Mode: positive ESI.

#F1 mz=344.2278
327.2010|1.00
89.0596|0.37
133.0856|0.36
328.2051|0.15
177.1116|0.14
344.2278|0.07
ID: C14H30O8, seen as [M+NH4]+; assigned to heptaethylene glycol, OCCOCCOCCOCCOCCOCCOCCO. Eluted at 139 s.
Ranked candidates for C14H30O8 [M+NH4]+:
  heptaethylene glycol, OCCOCCOCCOCCOCCOCCOCCO 0.97
  other 0.03

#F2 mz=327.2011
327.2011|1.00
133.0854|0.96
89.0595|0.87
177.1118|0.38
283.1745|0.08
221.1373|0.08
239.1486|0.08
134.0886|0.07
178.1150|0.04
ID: Composition C14H31O8+; not identified further. Eluted at 139 s.

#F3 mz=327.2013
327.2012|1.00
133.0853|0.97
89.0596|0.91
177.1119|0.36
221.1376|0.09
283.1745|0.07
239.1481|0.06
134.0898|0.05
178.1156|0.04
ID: Composition C14H31O8+; not identified further. Eluted at 140 s.

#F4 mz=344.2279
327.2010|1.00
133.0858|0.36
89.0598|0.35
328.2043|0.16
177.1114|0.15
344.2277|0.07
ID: C14H30O8, seen as [M+NH4]+; assigned to heptaethylene glycol, OCCOCCOCCOCCOCCOCCOCCO. Eluted at 140 s.
Ranked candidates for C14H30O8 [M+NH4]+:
  heptaethylene glycol, OCCOCCOCCOCCOCCOCCOCCO 0.97
  other 0.03

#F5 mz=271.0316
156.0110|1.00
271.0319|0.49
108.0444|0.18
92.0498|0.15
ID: sulfamethizole, C9H10N4O2S2, [M+H]+, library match (level 2). SMILES Cc1nnc(NS(=O)(=O)c2ccc(N)cc2)s1. Eluted at 147 s.

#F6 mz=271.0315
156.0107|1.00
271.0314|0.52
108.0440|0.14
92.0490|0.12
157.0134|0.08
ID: [M+H]+ of sulfamethizole (C9H10N4O2S2); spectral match. Cc1nnc(NS(=O)(=O)c2ccc(N)cc2)s1. Eluted at 149 s.

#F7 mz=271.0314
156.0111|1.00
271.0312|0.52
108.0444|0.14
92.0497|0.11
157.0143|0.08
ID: sulfamethizole, C9H10N4O2S2, [M+H]+, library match (level 2). SMILES Cc1nnc(NS(=O)(=O)c2ccc(N)cc2)s1. Eluted at 150 s.

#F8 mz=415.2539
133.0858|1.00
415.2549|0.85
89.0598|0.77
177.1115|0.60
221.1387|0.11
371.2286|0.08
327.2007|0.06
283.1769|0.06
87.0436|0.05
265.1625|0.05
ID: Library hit: Nonaethylene glycol; C18H38O10; [M+H]+; OCCOCCOCCOCCOCCOCCOCCOCCOCCO. Eluted at 154 s.

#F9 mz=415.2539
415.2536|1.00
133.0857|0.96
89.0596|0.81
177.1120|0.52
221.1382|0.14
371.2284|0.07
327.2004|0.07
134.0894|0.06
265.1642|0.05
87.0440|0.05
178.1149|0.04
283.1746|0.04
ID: Putatively Nonaethylene glycol (C18H38O10, [M+H]+): OCCOCCOCCOCCOCCOCCOCCOCCOCCO. Eluted at 155 s.

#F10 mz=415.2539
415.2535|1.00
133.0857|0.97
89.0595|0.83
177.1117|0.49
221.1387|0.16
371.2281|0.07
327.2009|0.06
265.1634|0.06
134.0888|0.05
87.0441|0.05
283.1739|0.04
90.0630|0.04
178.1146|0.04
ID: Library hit: Nonaethylene glycol; C18H38O10; [M+H]+; OCCOCCOCCOCCOCCOCCOCCOCCOCCO. Eluted at 156 s.

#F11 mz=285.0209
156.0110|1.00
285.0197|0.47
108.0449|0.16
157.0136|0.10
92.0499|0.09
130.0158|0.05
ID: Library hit: Sulfachloropyridazine; C10H9ClN4O2S; [M+H]+; Nc1ccc(S(=O)(=O)Nc2ccc(Cl)nn2)cc1. The spectrum does not separate it from Sulfaclozine (Nc1ccc(S(=O)(=O)Nc2cncc(Cl)n2)cc1). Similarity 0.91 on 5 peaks. Eluted at 165 s.

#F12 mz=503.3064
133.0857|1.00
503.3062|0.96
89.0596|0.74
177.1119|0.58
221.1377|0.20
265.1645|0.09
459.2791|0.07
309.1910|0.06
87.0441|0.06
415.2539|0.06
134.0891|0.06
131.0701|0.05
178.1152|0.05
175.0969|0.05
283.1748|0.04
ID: Putatively undecaethylene glycol (C22H46O12, [M+H]+): OCCOCCOCCOCCOCCOCCOCCOCCOCCOCCOCCO. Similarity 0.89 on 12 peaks. Eluted at 167 s.

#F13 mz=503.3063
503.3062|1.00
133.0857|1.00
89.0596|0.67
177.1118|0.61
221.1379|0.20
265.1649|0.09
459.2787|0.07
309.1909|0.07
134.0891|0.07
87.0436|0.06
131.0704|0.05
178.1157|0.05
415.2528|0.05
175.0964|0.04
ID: Putatively undecaethylene glycol (C22H46O12, [M+H]+): OCCOCCOCCOCCOCCOCCOCCOCCOCCOCCOCCO. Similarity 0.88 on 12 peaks. Eluted at 168 s.

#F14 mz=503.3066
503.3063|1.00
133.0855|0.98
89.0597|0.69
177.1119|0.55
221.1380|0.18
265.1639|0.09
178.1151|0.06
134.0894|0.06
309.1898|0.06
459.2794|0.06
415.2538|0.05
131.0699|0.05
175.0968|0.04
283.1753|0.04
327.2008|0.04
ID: [M+H]+, C22H46O12, C(COCCOCCO)OCCOCCOCCOCCOCCOCCOCCOCCO, undecaethylene glycol [level 2]. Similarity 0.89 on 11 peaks. Eluted at 168 s.

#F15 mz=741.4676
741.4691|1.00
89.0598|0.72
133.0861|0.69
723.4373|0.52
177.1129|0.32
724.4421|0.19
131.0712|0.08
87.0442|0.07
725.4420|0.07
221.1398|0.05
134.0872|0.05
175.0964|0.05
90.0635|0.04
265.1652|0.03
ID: Best formula C37H70N2O9S as [M+Na]+; not identified further. Eluted at 189 s.

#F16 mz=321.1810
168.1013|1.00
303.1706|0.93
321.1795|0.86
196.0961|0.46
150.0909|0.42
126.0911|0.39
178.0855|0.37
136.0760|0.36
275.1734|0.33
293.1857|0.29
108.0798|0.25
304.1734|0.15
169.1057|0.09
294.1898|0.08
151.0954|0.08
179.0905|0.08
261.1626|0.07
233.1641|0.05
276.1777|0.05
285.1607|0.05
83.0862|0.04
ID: Ion C17H25N2O4+, likely [M+H]+ of C17H24N2O4; structure open. Eluted at 207 s.

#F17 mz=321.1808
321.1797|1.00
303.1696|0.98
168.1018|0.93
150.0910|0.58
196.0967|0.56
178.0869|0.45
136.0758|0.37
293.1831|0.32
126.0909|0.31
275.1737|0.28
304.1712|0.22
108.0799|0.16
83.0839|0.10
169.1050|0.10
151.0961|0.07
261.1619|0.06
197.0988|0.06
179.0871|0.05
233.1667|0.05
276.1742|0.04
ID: Ion C17H25N2O4+, likely [M+H]+ of C17H24N2O4; structure open. Eluted at 208 s.

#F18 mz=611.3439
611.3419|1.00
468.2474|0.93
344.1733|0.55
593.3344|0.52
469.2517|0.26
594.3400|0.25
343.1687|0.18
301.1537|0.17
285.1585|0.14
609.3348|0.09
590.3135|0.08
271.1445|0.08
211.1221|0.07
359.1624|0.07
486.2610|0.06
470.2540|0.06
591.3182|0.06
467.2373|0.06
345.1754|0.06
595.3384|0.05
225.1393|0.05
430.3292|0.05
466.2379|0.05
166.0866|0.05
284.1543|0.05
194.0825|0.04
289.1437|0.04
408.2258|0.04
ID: Ion C33H47N4O7+, likely [M+H]+ of C33H46N4O7; structure open. Eluted at 211 s.
Ranked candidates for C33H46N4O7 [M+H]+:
  CCC1C(C=C2NC(Cc3[nH]c(CC4NC(=O)C(C(C)O)=C4C)c(C)c3CCC(=O)O)=C(CCC(=O)O)C2C)NC(=O)C1C 0.06
  CC=C1C(O)NC(Cc2[nH]c(C=c3[nH]c(=C(O)C4NC(=O)C(C)C4CC)c(C)c3CCC(=O)O)c(CCC(=O)O)c2C)C1C 0.06
  other 0.88

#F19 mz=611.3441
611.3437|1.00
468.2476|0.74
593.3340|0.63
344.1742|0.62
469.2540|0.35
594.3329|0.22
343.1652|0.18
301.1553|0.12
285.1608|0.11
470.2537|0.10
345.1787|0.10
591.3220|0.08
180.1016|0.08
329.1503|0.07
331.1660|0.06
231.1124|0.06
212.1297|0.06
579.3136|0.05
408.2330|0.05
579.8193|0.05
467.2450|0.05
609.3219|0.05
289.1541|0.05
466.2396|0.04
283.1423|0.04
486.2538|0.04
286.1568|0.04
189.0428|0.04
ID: Ion C33H47N4O7+, likely [M+H]+ of C33H46N4O7; structure open. Eluted at 212 s.
Ranked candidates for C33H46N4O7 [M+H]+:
  CCC1C(C=C2NC(Cc3[nH]c(CC4NC(=O)C(C(C)O)=C4C)c(C)c3CCC(=O)O)=C(CCC(=O)O)C2C)NC(=O)C1C 0.06
  CC=C1C(O)NC(Cc2[nH]c(C=c3[nH]c(=C(O)C4NC(=O)C(C)C4CC)c(C)c3CCC(=O)O)c(CCC(=O)O)c2C)C1C 0.06
  other 0.88

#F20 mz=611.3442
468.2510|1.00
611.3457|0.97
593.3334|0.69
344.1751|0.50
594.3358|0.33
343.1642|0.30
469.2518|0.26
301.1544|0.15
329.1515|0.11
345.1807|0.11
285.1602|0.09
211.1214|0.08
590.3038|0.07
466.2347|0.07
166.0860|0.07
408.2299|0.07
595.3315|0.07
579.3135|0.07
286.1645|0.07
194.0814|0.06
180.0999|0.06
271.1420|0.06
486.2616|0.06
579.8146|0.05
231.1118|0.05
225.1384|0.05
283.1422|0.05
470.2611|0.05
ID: Ion C33H47N4O7+, likely [M+H]+ of C33H46N4O7; structure open. Eluted at 212 s.
Ranked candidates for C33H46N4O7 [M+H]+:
  CCC1C(C=C2NC(Cc3[nH]c(CC4NC(=O)C(C(C)O)=C4C)c(C)c3CCC(=O)O)=C(CCC(=O)O)C2C)NC(=O)C1C 0.06
  CC=C1C(O)NC(Cc2[nH]c(C=c3[nH]c(=C(O)C4NC(=O)C(C)C4CC)c(C)c3CCC(=O)O)c(CCC(=O)O)c2C)C1C 0.06
  other 0.88

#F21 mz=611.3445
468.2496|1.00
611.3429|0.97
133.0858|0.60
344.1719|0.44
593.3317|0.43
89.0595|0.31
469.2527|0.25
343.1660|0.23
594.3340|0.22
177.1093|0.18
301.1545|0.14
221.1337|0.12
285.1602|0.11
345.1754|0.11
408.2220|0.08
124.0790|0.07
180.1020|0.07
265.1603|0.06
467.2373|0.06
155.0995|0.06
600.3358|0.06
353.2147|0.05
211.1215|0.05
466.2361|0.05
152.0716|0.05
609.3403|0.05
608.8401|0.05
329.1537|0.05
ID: Ion C33H47N4O7+, likely [M+H]+ of C33H46N4O7; structure open. Eluted at 216 s.

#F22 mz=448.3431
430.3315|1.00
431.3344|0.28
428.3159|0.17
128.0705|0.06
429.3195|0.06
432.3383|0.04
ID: Composition C27H46NO4+; not identified further. Eluted at 228 s.

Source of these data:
Organism or sample type: Homo sapiens
Instrument: maXis impact HD
Extract: 90% ethanol-water
Material: stool (fecal swab)
Method: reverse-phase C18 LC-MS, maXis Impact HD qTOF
Title: American Gut Phase 1 - Metabolomics
